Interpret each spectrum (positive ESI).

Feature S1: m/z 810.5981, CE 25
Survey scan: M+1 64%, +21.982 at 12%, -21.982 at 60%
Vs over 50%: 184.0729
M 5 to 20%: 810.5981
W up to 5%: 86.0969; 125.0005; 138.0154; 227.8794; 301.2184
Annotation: Level 3: PC 38:4 | C46H84NO8P | [M+H]+. Only the total of carbons and double bonds is known. RT 0.2 min.
Peak assignments: 184.0729 = C5H15NO4P+; 810.5981 = C46H85NO8P+ precursor

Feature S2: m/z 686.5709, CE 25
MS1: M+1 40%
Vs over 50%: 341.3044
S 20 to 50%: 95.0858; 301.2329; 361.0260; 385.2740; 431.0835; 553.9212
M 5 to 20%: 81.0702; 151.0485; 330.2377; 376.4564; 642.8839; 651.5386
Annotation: [M+NH4]+ of DG 18:0_22:6, C43H72O5 (rule-based lipid annotation). RT 0.4 min.
Peak assignments: 81.0702 = C6H9+; 95.0858 = C7H11+; 341.3044 = C21H41O3+; 385.2740 = C25H37O3+; 651.5386 = C43H71O4+ loss of H2O + NH3

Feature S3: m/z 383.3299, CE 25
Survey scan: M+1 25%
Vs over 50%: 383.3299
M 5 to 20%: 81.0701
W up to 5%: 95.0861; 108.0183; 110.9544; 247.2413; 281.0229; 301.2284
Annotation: Ion formula C27H43O+; adduct and structure open. Class: Steroids and steroid derivatives. (p = 0.99). RT 0.4 min.
Structure candidates, most likely first: 3,5-cholestadien-7-one, CC(C)CCCC(C)C1CCC2C3C(=O)C=C4C=CCCC4(C)C3CCC12C as [M+H]+: 0.19; CC(C)CCCC(C)C1CCC2C3CCC4=CC(=O)C=CC4(C)C3CCC12C as [M+H]+: 0.06; CC(C)CCCC(C)C1CCC2C3C(C=O)=C4C=CCCC4(C)C3CCC12C as [M+H]+: 0.05; 7-Oxocholesterol, CC(C)CCCC(C)C1CCC2C3C(=O)C=C4CC(O)CCC4(C)C3CCC12C as [M+H-H2O]+: 0.05; something else: 0.65
Peak assignments: 81.0701 = C6H9+; 95.0861 = C7H11+; 247.2413 = C18H31+; 383.3299 = C27H43O+ precursor

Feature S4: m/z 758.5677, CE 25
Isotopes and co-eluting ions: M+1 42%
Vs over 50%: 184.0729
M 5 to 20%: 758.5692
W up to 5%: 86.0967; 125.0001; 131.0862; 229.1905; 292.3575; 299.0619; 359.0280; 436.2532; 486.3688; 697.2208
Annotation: phosphatidylcholine; PC 34:2; C42H80NO8P; [M+H]+. Sum composition; the individual chains are not resolved. RT 0.4 min.
Peak assignments: 184.0729 = C5H15NO4P+; 758.5692 = C42H81NO8P+ precursor

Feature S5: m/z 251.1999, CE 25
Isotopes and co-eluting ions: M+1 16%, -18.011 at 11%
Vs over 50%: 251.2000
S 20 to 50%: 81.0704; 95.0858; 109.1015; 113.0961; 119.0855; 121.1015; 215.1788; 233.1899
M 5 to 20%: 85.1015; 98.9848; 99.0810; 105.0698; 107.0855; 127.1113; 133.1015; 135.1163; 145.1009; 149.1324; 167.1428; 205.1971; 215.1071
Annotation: Ion formula C16H27O2+; adduct and structure open. (p = 1.00). RT 0.5 min.
Peak assignments: 81.0704 = C6H9+; 85.1015 = C6H13+; 95.0858 = C7H11+; 99.0810 = C6H11O+; 105.0698 = C8H9+; 107.0855 = C8H11+; 109.1015 = C8H13+; 113.0961 = C7H13O+; 119.0855 = C9H11+; 121.1015 = C9H13+; 127.1113 = C8H15O+; 133.1015 = C10H13+; 135.1163 = C10H15+; 149.1324 = C11H17+; 167.1428 = C11H19O+ loss of C5H8O; 215.1788 = C16H23+ loss of 2 H2O; 233.1899 = C16H25O+ loss of H2O; 251.2000 = C16H27O2+ precursor

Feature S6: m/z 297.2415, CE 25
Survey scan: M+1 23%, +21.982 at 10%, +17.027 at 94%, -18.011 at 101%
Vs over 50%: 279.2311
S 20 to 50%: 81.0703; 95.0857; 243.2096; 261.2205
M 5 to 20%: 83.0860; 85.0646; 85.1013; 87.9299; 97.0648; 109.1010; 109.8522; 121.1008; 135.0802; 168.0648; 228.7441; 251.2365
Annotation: Ion formula C18H33O3+; adduct and structure open. (p = 1.00). RT 0.5 min.
Peak assignments: 81.0703 = C6H9+; 83.0860 = C6H11+; 85.0646 = C5H9O+; 85.1013 = C6H13+; 95.0857 = C7H11+; 97.0648 = C6H9O+; 109.1010 = C8H13+; 121.1008 = C9H13+; 135.0802 = C9H11O+; 251.2365 = C17H31O+ loss of CH2O2; 261.2205 = C18H29O+ loss of 2 H2O; 279.2311 = C18H31O2+ loss of H2O

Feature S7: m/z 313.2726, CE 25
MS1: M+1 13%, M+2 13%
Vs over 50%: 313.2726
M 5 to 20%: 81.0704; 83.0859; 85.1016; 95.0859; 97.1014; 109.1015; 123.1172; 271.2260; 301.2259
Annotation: Ion formula C19H37O3+; adduct and structure open. Class: Glycerolipids. May be an in-source fragment. (p = 1.00). RT 0.6 min.
Peak assignments: 81.0704 = C6H9+; 83.0859 = C6H11+; 85.1016 = C6H13+; 95.0859 = C7H11+; 97.1014 = C7H13+; 109.1015 = C8H13+; 123.1172 = C9H15+; 271.2260 = C16H31O3+ loss of C3H6; 313.2726 = C19H37O3+ precursor

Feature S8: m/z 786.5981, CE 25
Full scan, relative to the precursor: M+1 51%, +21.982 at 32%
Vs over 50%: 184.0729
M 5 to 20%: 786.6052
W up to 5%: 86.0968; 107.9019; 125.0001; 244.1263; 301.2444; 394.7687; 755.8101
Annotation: Level 3: PC 36:2 | C44H84NO8P | [M+H]+. RT 0.6 min.
Peak assignments: 184.0729 = C5H15NO4P+; 786.6052 = C44H85NO8P+ precursor

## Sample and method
Sample origin: Mus musculus
Mass spectrometer: Thermo Q Exactive Plus Orbitrap
Genotype: wild type
Method: positive mode, reversed phase C18
Material: liver
Treatment: 24 h fasting, no NAC
This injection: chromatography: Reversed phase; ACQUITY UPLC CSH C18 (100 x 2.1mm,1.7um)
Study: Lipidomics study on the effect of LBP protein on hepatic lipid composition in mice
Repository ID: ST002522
